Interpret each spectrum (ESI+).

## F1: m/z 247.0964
(175.0390, 0.15)[C10H7O3+ loss of C4H8O]  (176.0463, 0.02)  (211.0755, 0.01)[C14H11O2+ loss of 2 H2O]  (213.0547, 0.01)  (214.0625, 0.01)  (229.0860, 0.22)[C14H13O3+ loss of H2O]  (230.0895, 0.02)  (247.0965, 1.00)[precursor]
Assignment: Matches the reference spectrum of Marmesin. Formula C14H14O4, ion [M+H]+, structure c1c2c(cc3ccc(=O)oc13)CC(C(C)(C)O)O2. RT = 3.9 min

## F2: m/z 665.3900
(69.0702, 0.06)[C5H9+]  (81.0700, 0.03)  (85.0285, 0.08)[C4H5O2+]  (95.0856, 0.23)[C7H11+]  (97.1013, 0.05)[C7H13+]  (107.0855, 0.05)[C8H11+]  (109.0648, 0.04)  (109.1013, 0.03)  (111.0441, 0.05)[C6H7O2+]  (113.0961, 1.00)[C7H13O+]  (114.1023, 0.06)  (121.1012, 0.06)[C9H13+]  (123.0804, 0.10)[C8H11O+]  (133.1012, 0.04)[C10H13+]  (135.0802, 0.03)  (139.1117, 0.05)[C9H15O+]  (141.0910, 0.05)[C8H13O2+]  (145.1011, 0.03)  (149.0962, 0.13)[C10H13O+]  (151.1119, 0.05)[C10H15O+]  (159.1167, 0.05)[C12H15+]  (163.1118, 0.06)[C11H15O+]  (167.1067, 0.15)[C10H15O2+]  (171.1167, 0.06)[C13H15+]  (173.1325, 0.06)[C13H17+]  (175.1118, 0.05)[C12H15O+]  (177.1273, 0.03)  (185.1173, 0.06)[C10H17O3+]  (191.1432, 0.03)  (235.1694, 0.03)  (299.1998, 0.04)  (317.2108, 0.06)[C20H29O3+]  (335.2228, 0.04)[C20H31O4+]  (449.3053, 0.07)  (467.3161, 0.07)[C30H43O4+]  (485.3268, 0.07)[C30H45O5+]
Assignment: The ion is C36H57O11+. Class: Steroids and steroid derivatives. RT = 3.9 min

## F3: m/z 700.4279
(69.0702, 0.05)[C5H9+]  (85.0285, 0.04)[C4H5O2+]  (95.0856, 0.19)[C7H11+]  (111.0440, 0.05)[C6H7O2+]  (113.0961, 1.00)[C7H13O+]  (114.1018, 0.07)  (121.1013, 0.05)[C9H13+]  (123.0809, 0.08)[C8H11O+]  (141.0909, 0.07)[C8H13O2+]  (149.0964, 0.13)[C10H13O+]  (151.1118, 0.06)[C10H15O+]  (159.1168, 0.04)[C12H15+]  (163.1115, 0.05)[C11H15O+]  (167.1066, 0.14)[C10H15O2+]  (175.1121, 0.05)[C12H15O+]  (185.1168, 0.06)[C10H17O3+]  (285.1857, 0.05)[C19H25O2+]  (317.2115, 0.05)[C20H29O3+]  (335.2217, 0.05)[C20H31O4+]  (449.3046, 0.06)  (467.3155, 0.12)  (485.3258, 0.15)  (486.3301, 0.05)  (503.3377, 0.06)[C30H47O6+]
Assignment: Ion C36H62NO12+, likely [M+NH4]+ of C36H58O12; structure open. Class: Steroids and steroid derivatives. RT = 3.9 min

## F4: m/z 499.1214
(56.0420, 0.03)  (140.0684, 0.04)  (163.0392, 0.04)[C9H7O3+]  (259.0566, 0.05)[C12H12NaO5+]  (264.1575, 0.20)  (270.0146, 0.04)  (297.9330, 0.05)  (337.0674, 0.45)[C17H14NaO6+]  (499.1222, 1.00)[precursor]
Assignment: Ion C23H24NaO11+, likely [M+Na]+ of C23H24O11; structure open. RT = 3.9 min

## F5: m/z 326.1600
(59.0495, 0.07)[C3H7O+]  (61.0289, 0.04)  (67.0181, 0.05)[C4H3O+]  (69.0338, 0.20)[C4H5O+]  (71.0496, 0.04)  (72.0811, 0.05)  (81.0334, 0.04)[C5H5O+]  (85.0285, 1.00)[C4H5O2+]  (89.1073, 0.05)  (91.0179, 0.23)  (91.0389, 0.06)[C3H7O3+]  (91.0544, 0.08)[C7H7+]  (97.0286, 0.26)[C5H5O2+]  (103.0539, 0.12)[C8H7+]  (105.0695, 0.04)  (106.0343, 0.04)  (109.0281, 0.05)[C6H5O2+]  (109.0650, 0.06)[C7H9O+]  (109.1007, 0.04)[C8H13+]  (116.9705, 0.04)  (127.0391, 0.27)[C6H7O3+]  (131.0494, 0.04)  (145.0493, 0.28)[C6H9O4+]  (147.0806, 0.73)[C10H11O+]  (163.0391, 0.04)[C9H7O3+]  (163.0613, 0.03)  (205.0485, 0.04)  (309.1949, 0.07)  (326.1646, 0.04)
Assignment: Ion C16H24NO6+, likely [M+NH4]+ of C16H20O6; structure open. RT = 4.0 min.
Ranked candidates for C16H20O6 [M+NH4]+: 4,6,8-Decatriynyl beta-glucopyranoside, CC#CC#CC#CCCCOC1OC(CO)C(O)C(O)C1O: 0.46 | other: 0.54

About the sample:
MS platform: Q-Exactive plus
Study design: Standard mixtures (NIH and NIST sets) were measured at several concentrations with different Q-Exactive LC-MS settings to develop the MassFuser tool. Blanks and a QC mix are included.
Method: MS1 resolution 17K, TOP8
Material: NIH standard mixture
Run type: standard
Dose: concentration level 1
Title: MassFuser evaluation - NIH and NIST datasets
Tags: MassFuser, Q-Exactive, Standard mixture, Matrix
